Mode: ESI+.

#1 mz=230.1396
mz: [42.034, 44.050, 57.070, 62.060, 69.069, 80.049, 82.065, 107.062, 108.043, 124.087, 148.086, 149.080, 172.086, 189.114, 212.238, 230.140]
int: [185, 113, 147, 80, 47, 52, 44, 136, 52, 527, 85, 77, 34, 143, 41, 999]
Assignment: The ion is C12H16N5+. Likely class: Diazines. Elutes at 109.6 min.
Peaks: m/z 42.034 C2H4N+; m/z 44.050 C2H6N+; m/z 57.070 C4H9+; m/z 69.069 C5H9+; m/z 80.049 C5H6N+; m/z 82.065 C5H8N+; m/z 107.062 C6H7N2+; m/z 124.087 C6H10N3+; m/z 148.086 C8H10N3+ (loss of C4H6N2); m/z 172.086 C10H10N3+ (loss of C2H6N2); m/z 189.114 C10H13N4+ (loss of C2H3N); m/z 230.140 C12H16N5+ precursor

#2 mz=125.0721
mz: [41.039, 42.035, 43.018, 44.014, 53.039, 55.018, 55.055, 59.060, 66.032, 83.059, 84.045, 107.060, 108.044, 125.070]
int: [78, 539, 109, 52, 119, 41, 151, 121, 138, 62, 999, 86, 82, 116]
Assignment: The ion is C6H9N2O+. Elutes at 109.6 min.
Peaks: m/z 41.039 C3H5+ (loss of C3H4N2O); m/z 42.035 C2H4N+ (loss of C4H5NO); m/z 43.018 C2H3O+ (loss of C4H6N2); m/z 44.014 CH2NO+ (loss of C5H7N); m/z 53.039 C4H5+ (loss of C2H4N2O); m/z 55.018 C3H3O+ (loss of C3H6N2); m/z 55.055 C4H7+ (loss of C2H2N2O); m/z 59.060 C2H7N2+ (loss of C4H2O); m/z 83.059 C4H7N2+ (loss of C2H2O); m/z 84.045 C4H6NO+ (loss of C2H3N); m/z 107.060 C6H7N2+ (loss of H2O); m/z 108.044 C6H6NO+ (loss of NH3); m/z 125.070 C6H9N2O+ precursor

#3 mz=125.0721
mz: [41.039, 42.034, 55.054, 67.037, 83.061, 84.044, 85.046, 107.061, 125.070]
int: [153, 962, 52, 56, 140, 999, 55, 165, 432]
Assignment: The ion is C6H9N2O+. Elutes at 109.6 min.
Peaks: m/z 41.039 C3H5+ (loss of C3H4N2O); m/z 42.034 C2H4N+ (loss of C4H5NO); m/z 55.054 C4H7+ (loss of C2H2N2O); m/z 83.061 C4H7N2+ (loss of C2H2O); m/z 84.044 C4H6NO+ (loss of C2H3N); m/z 107.061 C6H7N2+ (loss of H2O); m/z 125.070 C6H9N2O+ precursor

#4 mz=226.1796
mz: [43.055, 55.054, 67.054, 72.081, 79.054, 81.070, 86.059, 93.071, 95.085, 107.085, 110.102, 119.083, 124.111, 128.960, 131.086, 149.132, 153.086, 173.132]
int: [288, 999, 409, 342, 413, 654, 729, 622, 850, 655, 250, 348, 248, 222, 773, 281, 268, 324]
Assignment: The ion is C13H24NO2+. Elutes at 109.7 min.
Peaks: m/z 43.055 C3H7+; m/z 55.054 C4H7+; m/z 67.054 C5H7+; m/z 72.081 C4H10N+; m/z 79.054 C6H7+; m/z 81.070 C6H9+; m/z 86.059 C4H8NO+; m/z 93.071 C7H9+; m/z 95.085 C7H11+; m/z 107.085 C8H11+; m/z 124.111 C8H14N+; m/z 131.086 C10H11+ (loss of C3H13NO2); m/z 149.132 C11H17+ (loss of C2H7NO2); m/z 173.132 C13H17+ (loss of 2 H2O + NH3)

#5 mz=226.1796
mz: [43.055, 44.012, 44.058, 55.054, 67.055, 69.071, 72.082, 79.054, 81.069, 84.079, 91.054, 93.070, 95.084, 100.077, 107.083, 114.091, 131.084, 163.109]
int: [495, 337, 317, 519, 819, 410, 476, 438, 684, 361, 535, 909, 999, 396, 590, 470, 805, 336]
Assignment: The ion is C13H24NO2+. Elutes at 109.7 min.
Peaks: m/z 43.055 C3H7+; m/z 44.012 CH2NO+; m/z 55.054 C4H7+; m/z 67.055 C5H7+; m/z 69.071 C5H9+; m/z 72.082 C4H10N+; m/z 79.054 C6H7+; m/z 81.069 C6H9+; m/z 91.054 C7H7+; m/z 93.070 C7H9+; m/z 95.084 C7H11+; m/z 100.077 C5H10NO+; m/z 114.091 C6H12NO+

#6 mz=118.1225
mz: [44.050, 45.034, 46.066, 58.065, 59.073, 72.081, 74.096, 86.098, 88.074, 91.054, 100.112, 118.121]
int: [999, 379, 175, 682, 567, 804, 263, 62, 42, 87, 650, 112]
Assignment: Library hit: N,N-Diethylethanolamine; C6H15NO; [M+H]+; CCN(CC)CCO. Stereochemistry is not determined. Belongs to Organic nitrogen compounds > Organonitrogen compounds. Elutes at 109.8 min.
Peaks: m/z 44.050 C2H6N+ (loss of C4H10O); m/z 45.034 C2H5O+ (loss of C4H11N); m/z 46.066 C2H8N+ (loss of C4H8O); m/z 58.065 C3H8N+ (loss of C3H8O); m/z 72.081 C4H10N+ (loss of C2H6O); m/z 74.096 C4H12N+ (loss of C2H4O); m/z 100.112 C6H14N+ (loss of H2O); m/z 118.121 C6H16NO+ precursor

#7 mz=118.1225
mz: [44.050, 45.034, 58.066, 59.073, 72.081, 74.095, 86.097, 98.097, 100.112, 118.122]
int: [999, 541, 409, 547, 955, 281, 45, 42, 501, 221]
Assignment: Putatively N,N-Diethylethanolamine (C6H15NO, [M+H]+): CCN(CC)CCO A positional isomer or stereoisomer could give the same spectrum. Elutes at 109.8 min.
Peaks: m/z 44.050 C2H6N+ (loss of C4H10O); m/z 45.034 C2H5O+ (loss of C4H11N); m/z 58.066 C3H8N+ (loss of C3H8O); m/z 72.081 C4H10N+ (loss of C2H6O); m/z 74.095 C4H12N+ (loss of C2H4O); m/z 100.112 C6H14N+ (loss of H2O); m/z 118.122 C6H16NO+ precursor

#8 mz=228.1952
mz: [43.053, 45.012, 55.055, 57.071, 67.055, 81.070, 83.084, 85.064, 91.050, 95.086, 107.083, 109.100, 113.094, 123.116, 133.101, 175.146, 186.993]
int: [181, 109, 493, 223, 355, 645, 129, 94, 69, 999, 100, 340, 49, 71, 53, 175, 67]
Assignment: The ion is C13H26NO2+. Elutes at 109.9 min.
Peaks: m/z 43.053 C3H7+; m/z 55.055 C4H7+; m/z 57.071 C4H9+; m/z 67.055 C5H7+; m/z 81.070 C6H9+; m/z 83.084 C6H11+; m/z 85.064 C5H9O+; m/z 95.086 C7H11+; m/z 109.100 C8H13+; m/z 123.116 C9H15+; m/z 133.101 C10H13+ (loss of C3H13NO2)

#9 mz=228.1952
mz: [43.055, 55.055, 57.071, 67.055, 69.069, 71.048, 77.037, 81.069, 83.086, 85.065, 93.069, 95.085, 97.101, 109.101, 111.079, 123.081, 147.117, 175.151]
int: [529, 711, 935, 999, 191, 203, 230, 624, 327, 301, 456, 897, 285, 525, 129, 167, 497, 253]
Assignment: The ion is C13H26NO2+. Elutes at 109.9 min.
Peaks: m/z 43.055 C3H7+; m/z 55.055 C4H7+; m/z 67.055 C5H7+; m/z 69.069 C5H9+; m/z 71.048 C4H7O+; m/z 77.037 C6H5+; m/z 81.069 C6H9+; m/z 83.086 C6H11+; m/z 85.065 C5H9O+; m/z 93.069 C7H9+; m/z 95.085 C7H11+; m/z 97.101 C7H13+; m/z 109.101 C8H13+; m/z 111.079 C7H11O+; m/z 123.081 C8H11O+; m/z 147.117 C11H15+ (loss of C2H11NO2)

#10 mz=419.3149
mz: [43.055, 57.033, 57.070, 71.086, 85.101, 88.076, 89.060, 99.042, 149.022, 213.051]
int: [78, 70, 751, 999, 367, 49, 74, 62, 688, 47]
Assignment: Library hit: Bis(3,5,5-trimethylhexyl) phthalate; C26H42O4; [M+H]+; CC(CCOC(=O)c1ccccc1C(=O)OCCC(C)CC(C)(C)C)CC(C)(C)C. The isomer Diisononyl phthalate (CC(C)CCCCCCOC(=O)c1ccccc1C(=O)OCCCCCCC(C)C) fits about as well. Elutes at 110.0 min.
Peaks: m/z 43.055 C3H7+; m/z 57.070 C4H9+; m/z 71.086 C5H11+; m/z 85.101 C6H13+

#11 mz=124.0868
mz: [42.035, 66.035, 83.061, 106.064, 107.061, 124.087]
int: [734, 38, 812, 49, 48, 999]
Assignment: The ion is C6H10N3+. Elutes at 110.0 min.
Peaks: m/z 42.035 C2H4N+ (loss of C4H6N2); m/z 66.035 C4H4N+ (loss of C2H6N2); m/z 83.061 C4H7N2+ (loss of C2H3N); m/z 107.061 C6H7N2+ (loss of NH3); m/z 124.087 C6H10N3+ precursor

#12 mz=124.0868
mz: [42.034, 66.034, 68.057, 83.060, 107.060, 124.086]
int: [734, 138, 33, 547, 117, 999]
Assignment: The ion is C6H10N3+. Elutes at 110.1 min.
Peaks: m/z 42.034 C2H4N+ (loss of C4H6N2); m/z 66.034 C4H4N+ (loss of C2H6N2); m/z 83.060 C4H7N2+ (loss of C2H3N); m/z 107.060 C6H7N2+ (loss of NH3); m/z 124.086 C6H10N3+ precursor

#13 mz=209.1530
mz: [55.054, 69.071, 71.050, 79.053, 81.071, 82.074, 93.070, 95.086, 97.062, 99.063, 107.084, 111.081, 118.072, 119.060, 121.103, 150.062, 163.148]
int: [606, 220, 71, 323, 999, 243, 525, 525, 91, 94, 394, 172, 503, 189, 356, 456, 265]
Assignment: The ion is C13H21O2+. Elutes at 110.1 min.
Structure candidates for C13H20O2 [M+H]+, most likely first: Carvyl propionate, C=C(C)C1CC=C(C)C(OC(=O)CC)C1 (11%); 2-(4-prop-1-en-2-ylcyclohexen-1-yl)ethyl acetate, C=C(C)C1CC=C(CCOC(C)=O)CC1 (4%); not listed (85%)
Peaks: m/z 55.054 C4H7+; m/z 69.071 C5H9+; m/z 71.050 C4H7O+; m/z 79.053 C6H7+; m/z 81.071 C6H9+; m/z 93.070 C7H9+; m/z 95.086 C7H11+; m/z 107.084 C8H11+; m/z 111.081 C7H11O+ (loss of C6H10O); m/z 163.148 C12H19+ (loss of CH2O2)

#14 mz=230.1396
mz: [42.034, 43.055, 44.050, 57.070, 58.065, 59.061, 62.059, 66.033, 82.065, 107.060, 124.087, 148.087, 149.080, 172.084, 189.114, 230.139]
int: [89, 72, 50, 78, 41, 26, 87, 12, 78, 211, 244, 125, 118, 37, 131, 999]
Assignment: The ion is C12H16N5+. Likely class: Diazines. Elutes at 110.1 min.
Peaks: m/z 42.034 C2H4N+; m/z 43.055 C3H7+; m/z 44.050 C2H6N+; m/z 57.070 C4H9+; m/z 58.065 C3H8N+; m/z 59.061 C2H7N2+; m/z 66.033 C4H4N+; m/z 82.065 C5H8N+; m/z 107.060 C6H7N2+; m/z 124.087 C6H10N3+; m/z 148.087 C8H10N3+ (loss of C4H6N2); m/z 189.114 C10H13N4+ (loss of C2H3N); m/z 230.139 C12H16N5+ precursor

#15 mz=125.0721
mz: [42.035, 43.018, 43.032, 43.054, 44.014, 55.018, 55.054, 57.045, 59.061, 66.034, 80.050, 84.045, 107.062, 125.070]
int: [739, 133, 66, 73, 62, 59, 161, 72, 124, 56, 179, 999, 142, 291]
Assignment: The ion is C6H9N2O+. Elutes at 110.2 min.
Peaks: m/z 42.035 C2H4N+ (loss of C4H5NO); m/z 43.018 C2H3O+ (loss of C4H6N2); m/z 43.054 C3H7+ (loss of C3H2N2O); m/z 44.014 CH2NO+ (loss of C5H7N); m/z 55.018 C3H3O+ (loss of C3H6N2); m/z 55.054 C4H7+ (loss of C2H2N2O); m/z 57.045 C2H5N2+ (loss of C4H4O); m/z 59.061 C2H7N2+ (loss of C4H2O); m/z 66.034 C4H4N+ (loss of C2H5NO); m/z 80.050 C5H6N+ (loss of CH3NO); m/z 84.045 C4H6NO+ (loss of C2H3N); m/z 125.070 C6H9N2O+ precursor

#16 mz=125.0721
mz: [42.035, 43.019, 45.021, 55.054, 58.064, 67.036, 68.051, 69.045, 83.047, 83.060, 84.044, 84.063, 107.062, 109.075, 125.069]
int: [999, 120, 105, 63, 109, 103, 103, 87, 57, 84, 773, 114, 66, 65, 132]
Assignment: The ion is C6H9N2O+. Elutes at 110.2 min.
Peaks: m/z 42.035 C2H4N+ (loss of C4H5NO); m/z 43.019 C2H3O+ (loss of C4H6N2); m/z 55.054 C4H7+ (loss of C2H2N2O); m/z 58.064 C3H8N+ (loss of C3HNO); m/z 69.045 C3H5N2+ (loss of C3H4O); m/z 83.060 C4H7N2+ (loss of C2H2O); m/z 84.044 C4H6NO+ (loss of C2H3N); m/z 125.069 C6H9N2O+ precursor

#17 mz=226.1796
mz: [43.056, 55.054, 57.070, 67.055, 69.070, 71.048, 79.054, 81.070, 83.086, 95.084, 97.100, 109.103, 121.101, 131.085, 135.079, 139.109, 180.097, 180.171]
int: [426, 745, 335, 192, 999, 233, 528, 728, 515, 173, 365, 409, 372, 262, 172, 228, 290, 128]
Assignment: The ion is C13H24NO2+. Elutes at 110.3 min.
Peaks: m/z 43.056 C3H7+; m/z 55.054 C4H7+; m/z 57.070 C4H9+; m/z 67.055 C5H7+; m/z 69.070 C5H9+; m/z 71.048 C4H7O+; m/z 79.054 C6H7+; m/z 81.070 C6H9+; m/z 83.086 C6H11+; m/z 95.084 C7H11+; m/z 97.100 C7H13+; m/z 121.101 C9H13+; m/z 131.085 C10H11+ (loss of C3H13NO2)

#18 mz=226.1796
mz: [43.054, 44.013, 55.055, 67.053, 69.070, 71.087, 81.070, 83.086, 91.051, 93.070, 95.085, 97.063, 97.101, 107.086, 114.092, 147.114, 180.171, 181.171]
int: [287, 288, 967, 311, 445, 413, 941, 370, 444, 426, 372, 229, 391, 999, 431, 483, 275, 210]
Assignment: The ion is C13H24NO2+. Elutes at 110.3 min.
Peaks: m/z 43.054 C3H7+; m/z 44.013 CH2NO+; m/z 55.055 C4H7+; m/z 67.053 C5H7+; m/z 69.070 C5H9+; m/z 81.070 C6H9+; m/z 83.086 C6H11+; m/z 93.070 C7H9+; m/z 95.085 C7H11+; m/z 97.101 C7H13+; m/z 107.086 C8H11+; m/z 114.092 C6H12NO+

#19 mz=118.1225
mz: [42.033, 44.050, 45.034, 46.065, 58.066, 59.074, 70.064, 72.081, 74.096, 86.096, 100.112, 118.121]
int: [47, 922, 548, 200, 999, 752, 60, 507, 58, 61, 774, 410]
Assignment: C6H15NO, [M+H]+: N,N-Diethylethanolamine or an isomer (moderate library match). CCN(CC)CCO. (Organic nitrogen compounds / Organonitrogen compounds). Elutes at 110.3 min.
Peaks: m/z 44.050 C2H6N+ (loss of C4H10O); m/z 45.034 C2H5O+ (loss of C4H11N); m/z 46.065 C2H8N+ (loss of C4H8O); m/z 58.066 C3H8N+ (loss of C3H8O); m/z 70.064 C4H8N+ (loss of C2H8O); m/z 72.081 C4H10N+ (loss of C2H6O); m/z 74.096 C4H12N+ (loss of C2H4O); m/z 100.112 C6H14N+ (loss of H2O); m/z 118.121 C6H16NO+ precursor

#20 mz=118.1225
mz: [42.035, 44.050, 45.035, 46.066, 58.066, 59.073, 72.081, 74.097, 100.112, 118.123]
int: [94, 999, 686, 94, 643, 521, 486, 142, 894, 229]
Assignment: Neutral formula C6H15NO ([M+H]+); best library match N,N-Diethylethanolamine, SMILES CCN(CC)CCO. Isomers are not excluded. Elutes at 110.4 min.
Peaks: m/z 44.050 C2H6N+ (loss of C4H10O); m/z 45.035 C2H5O+ (loss of C4H11N); m/z 46.066 C2H8N+ (loss of C4H8O); m/z 58.066 C3H8N+ (loss of C3H8O); m/z 72.081 C4H10N+ (loss of C2H6O); m/z 74.097 C4H12N+ (loss of C2H4O); m/z 100.112 C6H14N+ (loss of H2O); m/z 118.123 C6H16NO+ precursor

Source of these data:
Organism or sample type: Homo sapiens
Acquired on: 6545 Q-TOF LC/MS
Dose: 10 uL injection
Dataset: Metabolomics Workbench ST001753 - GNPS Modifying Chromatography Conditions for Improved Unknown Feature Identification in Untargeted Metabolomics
Tags: GNPS
Accession: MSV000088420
